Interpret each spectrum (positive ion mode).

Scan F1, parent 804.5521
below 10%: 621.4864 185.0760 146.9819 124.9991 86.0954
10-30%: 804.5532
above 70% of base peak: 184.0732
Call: Main product ions: 184.0732 C5H15NO4P+, 124.9991 C2H6O4P+. Lipid PC 38:7 (C46H78NO8P, [M+H]+); chains and positions are not fixed. It comes off at 10.6 min.

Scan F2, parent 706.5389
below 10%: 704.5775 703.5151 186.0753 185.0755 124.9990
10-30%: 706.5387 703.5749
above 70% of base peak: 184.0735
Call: Main product ions: 184.0735 C5H15NO4P+, 124.9990 C2H6O4P+. Fragments are those of a phosphatidylcholine. Mass fits PC 30:0, C38H76NO8P, as [M+H]+. Only the total of carbons and double bonds is known. It comes off at 10.7 min.

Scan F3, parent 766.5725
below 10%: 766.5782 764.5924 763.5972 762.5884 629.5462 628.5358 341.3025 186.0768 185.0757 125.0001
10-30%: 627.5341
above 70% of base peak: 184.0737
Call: Main product ions: 627.5341 C41H71O4+, 341.3025 C21H41O3+, 184.0737 C5H15NO4P+, 125.0001 C2H6O4P+. ether phosphatidylcholine; PC O-36:5; C44H80NO7P; [M+H]+. Sum composition; the individual chains are not resolved. It comes off at 10.9 min.

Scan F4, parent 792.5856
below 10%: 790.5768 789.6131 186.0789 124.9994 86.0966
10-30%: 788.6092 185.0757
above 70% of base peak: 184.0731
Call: Peaks explained: 184.0731 C5H15NO4P+, 124.9994 C2H6O4P+. Level 3: PC O-38:6 | C46H82NO7P | [M+H]+. It comes off at 11.0 min.

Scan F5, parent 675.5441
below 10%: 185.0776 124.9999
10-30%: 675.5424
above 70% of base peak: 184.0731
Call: Main product ions: 184.0731 C5H15NO4P+, 124.9999 C2H6O4P+. Lipid: SM 32:1;O2 (C37H75N2O6P, [M+H]+). It comes off at 11.1 min.

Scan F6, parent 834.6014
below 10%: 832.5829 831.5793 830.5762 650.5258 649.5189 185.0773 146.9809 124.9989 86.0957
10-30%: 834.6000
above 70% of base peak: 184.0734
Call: Peaks explained: 184.0734 C5H15NO4P+, 124.9989 C2H6O4P+, 86.0957 C5H12N+. Lipid PC 40:6 (C48H84NO8P, [M+H]+); chains and positions are not fixed. It comes off at 11.3 min.

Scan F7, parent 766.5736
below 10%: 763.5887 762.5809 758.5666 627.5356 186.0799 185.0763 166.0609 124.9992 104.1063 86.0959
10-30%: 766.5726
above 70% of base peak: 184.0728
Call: Fragment formulas: 627.5356 C41H71O4+, 184.0728 C5H15NO4P+, 124.9992 C2H6O4P+. Lipid: PC O-36:5 (C44H80NO7P, [M+H]+). Only the total of carbons and double bonds is known. It comes off at 11.5 min.

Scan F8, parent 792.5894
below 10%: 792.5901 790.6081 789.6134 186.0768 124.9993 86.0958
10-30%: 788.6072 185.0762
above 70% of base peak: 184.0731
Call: Fragment formulas: 184.0731 C5H15NO4P+, 124.9993 C2H6O4P+. Lipid: PC O-38:6 (C46H82NO7P, [M+H]+). Only the total of carbons and double bonds is known. It comes off at 11.6 min.

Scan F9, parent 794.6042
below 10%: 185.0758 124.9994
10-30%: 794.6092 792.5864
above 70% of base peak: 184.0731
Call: Fragments: 184.0731 C5H15NO4P+, 124.9994 C2H6O4P+. Lipid: PC O-38:5 (C46H84NO7P, [M+H]+). It comes off at 11.8 min.

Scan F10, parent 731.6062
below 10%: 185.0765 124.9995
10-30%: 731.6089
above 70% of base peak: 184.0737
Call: Fragment formulas: 184.0737 C5H15NO4P+, 124.9995 C2H6O4P+. SM 36:1;O2, C41H83N2O6P, [M+H]+; sphingomyelin by its class-specific fragments. Only the total of carbons and double bonds is known. It comes off at 12.0 min.

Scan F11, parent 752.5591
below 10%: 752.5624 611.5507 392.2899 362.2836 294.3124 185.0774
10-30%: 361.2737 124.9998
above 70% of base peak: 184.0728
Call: Assigned ions: 392.2899 C20H43NO4P+, 361.2737 C23H37O3+, 184.0728 C5H15NO4P+, 124.9998 C2H6O4P+. Composition C43H79NO7P+; not identified further. It comes off at 12.1 min.

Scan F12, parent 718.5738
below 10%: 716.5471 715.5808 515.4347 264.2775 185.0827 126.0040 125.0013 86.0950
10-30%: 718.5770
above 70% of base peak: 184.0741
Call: Lipid: PC O-32:1 (C40H80NO7P, [M+H]+). Sum composition; the individual chains are not resolved. It comes off at 12.1 min.

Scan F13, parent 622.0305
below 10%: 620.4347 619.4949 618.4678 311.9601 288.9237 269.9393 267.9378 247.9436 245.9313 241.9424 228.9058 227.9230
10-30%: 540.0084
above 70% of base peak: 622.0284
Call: Not annotated. It comes off at 12.1 min.

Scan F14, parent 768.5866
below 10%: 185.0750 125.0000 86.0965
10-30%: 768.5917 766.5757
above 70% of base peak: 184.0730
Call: ether phosphatidylcholine; PC O-36:4; C44H82NO7P; [M+H]+. Sum composition; the individual chains are not resolved. It comes off at 12.3 min.

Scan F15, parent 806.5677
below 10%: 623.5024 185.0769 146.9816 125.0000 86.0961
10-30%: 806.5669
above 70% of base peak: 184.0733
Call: Peaks explained: 184.0733 C5H15NO4P+, 125.0000 C2H6O4P+. Likely formula C46H80NO8P ([M+H]+, ion C46H81NO8P+). It comes off at 12.4 min.

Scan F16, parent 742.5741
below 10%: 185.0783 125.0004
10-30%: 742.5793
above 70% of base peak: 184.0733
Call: Peaks explained: 184.0733 C5H15NO4P+, 125.0004 C2H6O4P+. Lipid: PC O-34:3 (C42H80NO7P, [M+H]+). Sum composition; the individual chains are not resolved. It comes off at 12.5 min.

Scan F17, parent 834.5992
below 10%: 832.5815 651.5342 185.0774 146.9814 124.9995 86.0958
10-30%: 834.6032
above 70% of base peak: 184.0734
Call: Fragment formulas: 184.0734 C5H15NO4P+, 124.9995 C2H6O4P+. Lipid PC 40:6 (C48H84NO8P, [M+H]+); chains and positions are not fixed. It comes off at 12.5 min.

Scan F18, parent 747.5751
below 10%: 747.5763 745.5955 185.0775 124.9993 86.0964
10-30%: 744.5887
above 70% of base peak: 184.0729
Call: Unassigned. It comes off at 12.6 min.

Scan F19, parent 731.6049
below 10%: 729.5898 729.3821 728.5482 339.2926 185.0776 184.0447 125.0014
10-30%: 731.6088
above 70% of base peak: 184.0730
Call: SM 36:1;O2, C41H83N2O6P, [M+H]+; sphingomyelin by its class-specific fragments. It comes off at 12.6 min.

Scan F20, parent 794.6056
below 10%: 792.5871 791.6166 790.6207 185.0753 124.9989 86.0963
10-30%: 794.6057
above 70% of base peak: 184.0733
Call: Peaks explained: 184.0733 C5H15NO4P+, 124.9989 C2H6O4P+. [M+H]+ of PC O-38:5, C46H84NO7P (rule-based lipid annotation). Sum composition; the individual chains are not resolved. It comes off at 12.7 min.

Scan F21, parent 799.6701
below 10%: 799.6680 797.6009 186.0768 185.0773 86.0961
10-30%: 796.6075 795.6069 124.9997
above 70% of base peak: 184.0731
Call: Main product ions: 184.0731 C5H15NO4P+, 124.9997 C2H6O4P+. Level 3: SM 41:2;O2 | C46H91N2O6P | [M+H]+. Sum composition; the individual chains are not resolved. It comes off at 12.7 min.

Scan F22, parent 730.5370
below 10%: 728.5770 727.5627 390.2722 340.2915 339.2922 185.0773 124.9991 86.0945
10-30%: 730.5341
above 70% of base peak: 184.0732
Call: Assigned ions: 184.0732 C5H15NO4P+, 124.9991 C2H6O4P+. phosphatidylcholine; PC 32:2; C40H76NO8P; [M+H]+. It comes off at 12.7 min.

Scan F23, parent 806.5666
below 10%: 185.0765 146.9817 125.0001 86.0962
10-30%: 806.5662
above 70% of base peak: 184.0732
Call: Main product ions: 184.0732 C5H15NO4P+, 125.0001 C2H6O4P+, 86.0962 C5H12N+. Lipid PC 38:6 (C46H80NO8P, [M+H]+); chains and positions are not fixed. It comes off at 12.8 min.

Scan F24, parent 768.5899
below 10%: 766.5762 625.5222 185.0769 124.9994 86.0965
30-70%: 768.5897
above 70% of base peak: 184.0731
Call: Fragments: 184.0731 C5H15NO4P+, 124.9994 C2H6O4P+. Level 3: PC O-36:4 | C44H82NO7P | [M+H]+. Only the total of carbons and double bonds is known. It comes off at 13.0 min.

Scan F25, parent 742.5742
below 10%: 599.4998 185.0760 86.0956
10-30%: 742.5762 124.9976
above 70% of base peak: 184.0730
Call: Fragments: 599.4998 C39H67O4+, 184.0730 C5H15NO4P+, 86.0956 C5H12N+. Level 3: PC O-34:3 | C42H80NO7P | [M+H]+. It comes off at 13.0 min.

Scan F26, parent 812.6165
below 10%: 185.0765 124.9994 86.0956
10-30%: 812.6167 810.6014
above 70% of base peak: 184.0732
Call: Main product ions: 184.0732 C5H15NO4P+, 124.9994 C2H6O4P+. PC 38:3, C46H86NO8P, [M+H]+; phosphatidylcholine by its class-specific fragments. Sum composition; the individual chains are not resolved. It comes off at 13.1 min.

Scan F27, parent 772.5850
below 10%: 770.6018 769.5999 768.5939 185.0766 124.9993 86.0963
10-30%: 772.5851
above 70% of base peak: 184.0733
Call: Fragments: 184.0733 C5H15NO4P+, 124.9993 C2H6O4P+. Composition C43H83NO8P+; not identified further. It comes off at 13.1 min.

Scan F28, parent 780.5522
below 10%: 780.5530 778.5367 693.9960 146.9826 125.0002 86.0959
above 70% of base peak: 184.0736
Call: Fragment formulas: 184.0736 C5H15NO4P+, 125.0002 C2H6O4P+, 86.0959 C5H12N+. Likely formula C44H78NO8P ([M+H]+, ion C44H79NO8P+). It comes off at 14.0 min.

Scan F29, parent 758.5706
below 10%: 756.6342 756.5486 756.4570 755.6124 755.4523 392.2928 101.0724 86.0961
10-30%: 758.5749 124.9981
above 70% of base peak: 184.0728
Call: Fragments are those of a phosphatidylcholine. Mass fits PC 34:2, C42H80NO8P, as [M+H]+. It comes off at 14.1 min.

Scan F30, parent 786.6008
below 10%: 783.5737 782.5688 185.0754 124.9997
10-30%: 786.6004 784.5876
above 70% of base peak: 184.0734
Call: Fragments: 184.0734 C5H15NO4P+, 124.9997 C2H6O4P+. Lipid: PC 36:2 (C44H84NO8P, [M+H]+). It comes off at 14.3 min.

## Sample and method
Acquired on: maXis 4G
Run type: blank
Project: Nobel twin study blood plasma
